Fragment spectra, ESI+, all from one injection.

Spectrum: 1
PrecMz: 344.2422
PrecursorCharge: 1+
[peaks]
[62.0602, 5] C2H8NO+
[81.0698, 6] C6H9+
[101.0232, 4] C4H5O3+
[102.0912, 100] C5H12NO+
[123.1166, 18] C9H15+
[163.0724, 5]
[177.0880, 10]
[207.0988, 5]
[258.0643, 14]
[344.2423, 58] C18H34NO5+ (precursor)
Interpretation: Ion C18H34NO5+, likely [M+H]+ of C18H33NO5; structure open. Likely class: Fatty Acyls. Observed at 3.4 min.
Ranked candidates for C18H33NO5 [M+H]+: CCCOC(=O)CCC(=O)OC1CC(C)(C)N(CCO)C(C)(C)C1 (in silico), p=0.07; CC(C)OC(=O)CCC(=O)OC1CC(C)(C)N(CCO)C(C)(C)C1 (in silico), p=0.04; other, p=0.89

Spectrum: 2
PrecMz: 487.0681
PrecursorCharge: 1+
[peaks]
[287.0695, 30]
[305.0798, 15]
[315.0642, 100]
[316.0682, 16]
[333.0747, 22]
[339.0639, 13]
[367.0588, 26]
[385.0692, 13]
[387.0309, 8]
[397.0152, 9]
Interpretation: No confident match or formula. Observed at 3.2 min.

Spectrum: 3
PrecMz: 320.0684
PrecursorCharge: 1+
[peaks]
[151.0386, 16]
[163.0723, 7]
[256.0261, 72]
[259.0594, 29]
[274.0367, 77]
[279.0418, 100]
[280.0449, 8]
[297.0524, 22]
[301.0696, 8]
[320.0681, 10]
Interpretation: Not annotated. Observed at 3.3 min.

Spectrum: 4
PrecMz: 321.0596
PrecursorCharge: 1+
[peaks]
[203.0697, 8] C12H11O3+
[231.0646, 97] C13H11O4+
[232.0680, 8]
[257.0439, 38] C14H9O5+
[258.0473, 3]
[259.0595, 13] C14H11O5+
[275.0546, 6] C14H11O6+
[277.0699, 8] C14H13O6+
[303.0490, 100] C15H11O7+
[304.0525, 10]
Interpretation: Ion C15H13O8+, likely [M+H]+ of C15H12O8; structure open. Observed at 3.5 min.
Ranked candidates for C15H12O8 [M+H]+: alternarian acid, COc1cc(O)c(C(=O)O)c(-c2c(C)cc(C(=O)O)oc2=O)c1, p=0.30; Alternatain B, COc1cc(O)c(C(=O)O)c(-c2cc(=O)oc(C(=O)O)c2C)c1, p=0.07; COc1cc(O)c(C(=O)O)c(-c2c(C)cc(=O)oc2C(=O)O)c1, p=0.04; COc1cc(O)cc(-c2c(C)cc(C(=O)O)oc2=O)c1C(=O)O, p=0.04; COc1cc(O)c2c(=O)oc(C(=O)O)c(C(C)=CC(=O)O)c2c1, p=0.03; other, p=0.52

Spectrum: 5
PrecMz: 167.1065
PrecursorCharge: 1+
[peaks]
[79.0541, 65] C6H7+
[81.0698, 26] C6H9+
[84.9596, 44]
[93.0698, 43] C7H9+
[107.0854, 26] C8H11+
[111.0439, 24] C6H7O2+
[121.1010, 100] C9H13+
[125.0595, 63] C7H9O2+
[149.0959, 34] C10H13O+
[167.1062, 72] C10H15O2+ (precursor)
Interpretation: The ion is C10H15O2+. Observed at 3.5 min.

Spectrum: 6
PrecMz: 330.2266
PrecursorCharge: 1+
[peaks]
[76.0756, 10] C3H10NO+
[81.0697, 8] C6H9+
[84.0806, 5] C5H10N+
[102.0912, 3]
[115.0387, 5] C5H7O3+
[116.1068, 100] C6H14NO+
[117.1101, 3]
[123.1166, 28] C9H15+
[142.1224, 4]
[330.2267, 60] C17H32NO5+ (precursor)
Interpretation: Ion C17H32NO5+, likely [M+H]+ of C17H31NO5; structure open. Observed at 2.9 min.
Ranked candidates for C17H31NO5 [M+H]+: COCCN1C(C)(C)CC(OC(=O)CCCC(=O)O)CC1(C)C (in silico), p=0.09; COCCN1C(C)(C)CC(OC(=O)CCC(=O)OC)CC1(C)C (in silico), p=0.06; other, p=0.85

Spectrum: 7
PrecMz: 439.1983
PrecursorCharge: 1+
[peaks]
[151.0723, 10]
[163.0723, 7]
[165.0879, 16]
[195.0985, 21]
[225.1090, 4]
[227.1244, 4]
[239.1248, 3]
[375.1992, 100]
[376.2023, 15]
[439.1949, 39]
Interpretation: Unknown. Observed at 3.1 min.

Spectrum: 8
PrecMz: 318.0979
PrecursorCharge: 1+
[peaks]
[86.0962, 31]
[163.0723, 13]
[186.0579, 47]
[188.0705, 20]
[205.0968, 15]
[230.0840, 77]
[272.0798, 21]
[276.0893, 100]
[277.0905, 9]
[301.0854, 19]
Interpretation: No confident match or formula. Observed at 3.1 min.

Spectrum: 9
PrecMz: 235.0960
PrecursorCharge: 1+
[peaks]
[129.0696, 3]
[161.0956, 15] C11H13O+
[174.0671, 10]
[175.0750, 32] C11H11O2+
[185.0593, 18] C12H9O2+
[189.0906, 28] C12H13O2+
[191.0698, 19] C11H11O3+
[217.0854, 100] C13H13O3+
[218.0889, 7]
[235.0958, 47] C13H15O4+ (precursor)
Interpretation: The ion is C13H15O4+. Observed at 3.6 min.

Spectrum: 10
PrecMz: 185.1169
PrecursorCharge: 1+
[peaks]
[67.0542, 15] C5H7+
[79.0541, 13] C6H7+
[81.0697, 38] C6H9+
[93.0697, 19] C7H9+
[121.1009, 100] C9H13+
[123.1165, 13] C9H15+
[125.0594, 10] C7H9O2+
[149.0957, 37] C10H13O+
[167.1062, 63] C10H15O2+
[185.1167, 35] C10H17O3+ (precursor)
Interpretation: The ion is C10H17O3+. Observed at 3.2 min.

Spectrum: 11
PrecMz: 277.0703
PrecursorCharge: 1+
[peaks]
[69.0335, 22] C4H5O+
[163.0751, 24] C10H11O2+
[175.0750, 20] C11H11O2+
[203.0699, 62] C12H11O3+
[231.0648, 100] C13H11O4+
[233.0804, 24] C13H13O4+
[235.0957, 23]
[259.0597, 98] C14H11O5+
[260.1637, 18]
[277.0688, 40] C14H13O6+ (precursor)
Interpretation: Ion C14H13O6+, likely [M+H]+ of C14H12O6; structure open. Observed at 3.4 min.

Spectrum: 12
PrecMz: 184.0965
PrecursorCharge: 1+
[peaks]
[81.0697, 11] C6H9+
[121.1010, 12]
[123.1166, 4]
[125.0595, 27] C7H9O2+
[139.0751, 36] C8H11O2+
[157.0856, 4] C8H13O3+
[166.0860, 9] C9H12NO2+
[167.0700, 20] C9H11O3+
[167.1063, 8]
[184.0965, 100] C9H14NO3+ (precursor)
Interpretation: The ion is C9H14NO3+. Observed at 3.4 min.

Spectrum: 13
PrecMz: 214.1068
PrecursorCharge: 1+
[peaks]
[57.0701, 10] C4H9+
[85.0646, 6] C5H9O+
[86.0962, 7] C5H12N+
[112.0755, 6] C6H10NO+
[140.0340, 14] C6H6NO3+
[151.0724, 53]
[165.0881, 6]
[172.0965, 100] C8H14NO3+
[196.0965, 23] C10H14NO3+
[214.1071, 26] C10H16NO4+ (precursor)
Interpretation: Ion C10H16NO4+, likely [M+H]+ of C10H15NO4; structure open. Observed at 3.1 min.

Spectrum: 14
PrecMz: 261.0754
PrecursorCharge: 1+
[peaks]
[55.0181, 16] C3H3O+
[187.0750, 11] C12H11O2+
[191.0699, 21] C11H11O3+
[207.0648, 10] C11H11O4+
[215.0698, 17] C13H11O3+
[217.0855, 72] C13H13O3+
[219.0647, 24] C12H11O4+
[233.0804, 36] C13H13O4+
[243.0647, 36] C14H11O4+
[261.0752, 100] C14H13O5+ (precursor)
Interpretation: The ion is C14H13O5+. Observed at 3.6 min.

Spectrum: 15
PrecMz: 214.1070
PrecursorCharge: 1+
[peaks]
[57.0701, 11] C4H9+
[85.0647, 7] C5H9O+
[86.0962, 7] C5H12N+
[140.0339, 9] C6H6NO3+
[172.0965, 100] C8H14NO3+
[185.0592, 6]
[187.0751, 10]
[196.0965, 13] C10H14NO3+
[200.0465, 15]
[214.1069, 25] C10H16NO4+ (precursor)
Interpretation: Ion C10H16NO4+, likely [M+H]+ of C10H15NO4; structure open. Observed at 3.6 min.

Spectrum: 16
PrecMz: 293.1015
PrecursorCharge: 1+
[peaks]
[177.0542, 6]
[180.1015, 13]
[194.1172, 6]
[201.0906, 7] C13H13O2+
[229.0861, 22] C14H13O3+
[239.0699, 7] C15H11O3+
[257.0804, 100] C15H13O4+
[258.0851, 8]
[275.0370, 15]
[275.0907, 38] C15H15O5+
Interpretation: [M+H]+ of C15H16O6. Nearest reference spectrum Altenuene, COc1cc(O)c2c(c1)C1=CC(O)C(O)CC1(C)OC2=O; the fit is partial, so an isomer is as likely. Observed at 3.6 min.

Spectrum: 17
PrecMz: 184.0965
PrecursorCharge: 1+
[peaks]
[81.0697, 4] C6H9+
[97.0646, 4] C6H9O+
[121.1009, 9]
[125.0594, 30] C7H9O2+
[139.0750, 39] C8H11O2+
[157.0855, 5] C8H13O3+
[166.0858, 10] C9H12NO2+
[167.0699, 22] C9H11O3+
[167.1061, 5]
[184.0964, 100] C9H14NO3+ (precursor)
Interpretation: Ion C9H14NO3+, likely [M+H]+ of C9H13NO3; structure open. Observed at 3.2 min.
Ranked candidates for C9H13NO3 [M+H]+: 3-Aipta, CC(=O)C1=C(O)C(C(C)C)NC1=O, p=0.15; other, p=0.85

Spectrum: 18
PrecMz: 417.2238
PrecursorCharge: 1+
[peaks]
[177.0518, 2] C8H10NaO3+
[245.1507, 10] C14H22NaO2+
[247.1662, 2] C14H24NaO2+
[263.1612, 26] C14H24NaO3+
[264.1646, 3]
[315.1696, 2]
[339.1917, 2] C20H28NaO3+
[376.0541, 2]
[399.2143, 7] C22H32NaO5+
[417.2245, 100] C22H34NaO6+ (precursor)
Interpretation: Ion C22H34NaO6+, likely [M+Na]+ of C22H34O6; structure open. Observed at 3.6 min.

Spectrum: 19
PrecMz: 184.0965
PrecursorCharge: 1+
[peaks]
[57.0701, 8] C4H9+
[72.0807, 42] C4H10N+
[81.0697, 7] C6H9+
[100.0755, 20] C5H10NO+
[121.1010, 8]
[125.0595, 27] C7H9O2+
[139.0751, 37] C8H11O2+
[166.0859, 10] C9H12NO2+
[167.0699, 21] C9H11O3+
[184.0965, 100] C9H14NO3+ (precursor)
Interpretation: The ion is C9H14NO3+. Observed at 3.6 min.

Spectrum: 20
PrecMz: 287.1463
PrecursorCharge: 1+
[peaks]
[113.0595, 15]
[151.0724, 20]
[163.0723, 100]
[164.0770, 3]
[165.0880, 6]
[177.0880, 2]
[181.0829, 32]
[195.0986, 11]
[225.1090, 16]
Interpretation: Unassigned. Observed at 3.3 min.

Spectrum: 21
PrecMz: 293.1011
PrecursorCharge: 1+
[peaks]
[81.0709, 5]
[201.0906, 8] C13H13O2+
[213.0906, 6] C14H13O2+
[229.0856, 24] C14H13O3+
[231.1012, 6] C14H15O3+
[239.0699, 7] C15H11O3+
[257.0804, 100] C15H13O4+
[258.0843, 9]
[275.0908, 39] C15H15O5+
[293.0996, 17] C15H17O6+ (precursor)
Interpretation: C15H16O6, [M+H]+: Altenuene or an isomer (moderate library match). COc1cc(O)c2c(c1)C1=CC(O)C(O)CC1(C)OC2=O. Observed at 3.4 min.

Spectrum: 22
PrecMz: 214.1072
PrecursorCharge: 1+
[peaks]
[57.0701, 9] C4H9+
[85.0646, 6] C5H9O+
[86.0962, 5] C5H12N+
[112.0755, 4]
[140.0339, 6] C6H6NO3+
[154.0858, 3]
[172.0964, 100] C8H14NO3+
[173.0999, 4]
[196.0964, 11] C10H14NO3+
[214.1069, 22] C10H16NO4+ (precursor)
Interpretation: Ion C10H16NO4+, likely [M+H]+ of C10H15NO4; structure open. Observed at 3.4 min.

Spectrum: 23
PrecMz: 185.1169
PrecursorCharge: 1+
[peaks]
[67.0542, 13] C5H7+
[79.0541, 14] C6H7+
[81.0697, 46] C6H9+
[93.0697, 19] C7H9+
[121.1009, 100] C9H13+
[123.1165, 14] C9H15+
[125.0594, 13] C7H9O2+
[149.0958, 19] C10H13O+
[167.1062, 60] C10H15O2+
[185.1167, 39] C10H17O3+ (precursor)
Interpretation: Ion C10H17O3+, likely [M+H]+ of C10H16O3; structure open. Observed at 3.0 min.

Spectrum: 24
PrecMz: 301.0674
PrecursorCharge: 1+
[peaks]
[163.0721, 9]
[243.0646, 5] C14H11O4+
[257.0779, 100] C13H14NaO4+
[258.0813, 9]
[260.0909, 2]
[261.0753, 2]
[265.0463, 6]
[283.0571, 53] C14H12NaO5+
[284.0607, 4]
[301.0674, 80] C14H14NaO6+ (precursor)
Interpretation: Ion C14H14NaO6+, likely [M+Na]+ of C14H14O6; structure open. Observed at 3.5 min.
Ranked candidates for C14H14O6 [M+Na]+: Alternarienonic acid, COc1cc(O)c(C(=O)O)c(C2=C(C)CC(O)C2=O)c1, p=0.12; COc1cc(O)c2c(c1)C(C(=O)O)=C(C)CC(O)C2=O, p=0.03; other, p=0.85

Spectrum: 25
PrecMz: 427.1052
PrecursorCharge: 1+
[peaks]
[123.0438, 51] C7H7O2+
[123.0802, 40] C8H11O+
[167.0337, 45] C8H7O4+
[169.0492, 38] C8H9O4+
[233.0439, 66] C12H9O5+
[261.0390, 42] C13H9O6+
[273.1117, 37] C16H17O4+
[279.0493, 38] C13H11O7+
[345.2052, 47]
[427.1049, 100] C19H23O9S+ (precursor)
Interpretation: Ion C19H23O9S+, likely [M+H]+ of C19H22O9S; structure open. Observed at 3.6 min.
Ranked candidates for C19H22O9S [M+H]+: Cyclosulfoxicurvularin, CC1CCCC2C(C(=O)c3c(O)cc(O)cc3CC(=O)O1)C(O)(C(=O)O)C[S+]2[O-], p=0.20; other, p=0.80

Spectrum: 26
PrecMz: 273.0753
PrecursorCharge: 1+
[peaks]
[199.0747, 2] C13H11O2+
[227.0686, 2]
[231.0285, 1] C12H7O5+
[241.0487, 1] C14H9O4+
[245.0441, 1] C13H9O5+
[255.0291, 1]
[255.0645, 11] C15H11O4+
[256.0679, 2]
[258.0510, 1] C14H10O5+•
[273.0750, 100] C15H13O5+ (precursor)
Interpretation: Ion C15H13O5+, likely [M+H]+ of C15H12O5; structure open. Observed at 3.2 min.

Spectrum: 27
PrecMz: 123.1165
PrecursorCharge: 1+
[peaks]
[67.0542, 39] C5H7+
[79.0541, 11] C6H7+
[80.0493, 15]
[81.0697, 100] C6H9+
[82.0729, 5]
[94.0729, 6]
[95.0489, 25]
[95.0853, 11] C7H11+
[96.0441, 11]
[123.1164, 40] C9H15+ (precursor)
Interpretation: The ion is C9H15+. Observed at 3.1 min.

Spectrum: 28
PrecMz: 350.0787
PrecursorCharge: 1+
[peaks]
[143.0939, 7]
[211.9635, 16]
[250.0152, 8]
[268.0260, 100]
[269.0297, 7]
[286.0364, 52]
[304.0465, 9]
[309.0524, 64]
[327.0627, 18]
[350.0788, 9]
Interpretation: Not annotated. Observed at 3.2 min.

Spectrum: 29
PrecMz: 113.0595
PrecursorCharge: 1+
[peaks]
[67.0542, 6] C5H7+
[68.0495, 6]
[69.0334, 58] C4H5O+
[70.0287, 6]
[71.0491, 4] C4H7O+
[72.9370, 8]
[90.9475, 6]
[95.0490, 4] C6H7O+
[96.0806, 10]
[113.0595, 100] C6H9O2+ (precursor)
Interpretation: The ion is C6H9O2+. May be an in-source fragment. Observed at 2.9 min.

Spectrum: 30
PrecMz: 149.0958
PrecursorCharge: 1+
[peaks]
[79.0541, 30] C6H7+
[91.0541, 14] C7H7+
[93.0697, 73] C7H9+
[103.0540, 10] C8H7+
[107.0489, 11] C7H7O+
[107.0853, 17] C8H11+
[121.0646, 19] C8H9O+
[121.1009, 30] C9H13+
[131.0853, 30] C10H11+
[149.0958, 100] C10H13O+ (precursor)
Interpretation: The ion is C10H13O+. Observed at 3.3 min.

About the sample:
Source: Alternaria
MS platform: Q Exactive
Material: fungal culture extract
Time: 3 weeks
Method: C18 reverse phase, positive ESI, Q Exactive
Extract: ethyl acetate
Project: Chemical and Genetic Fungal Diversity
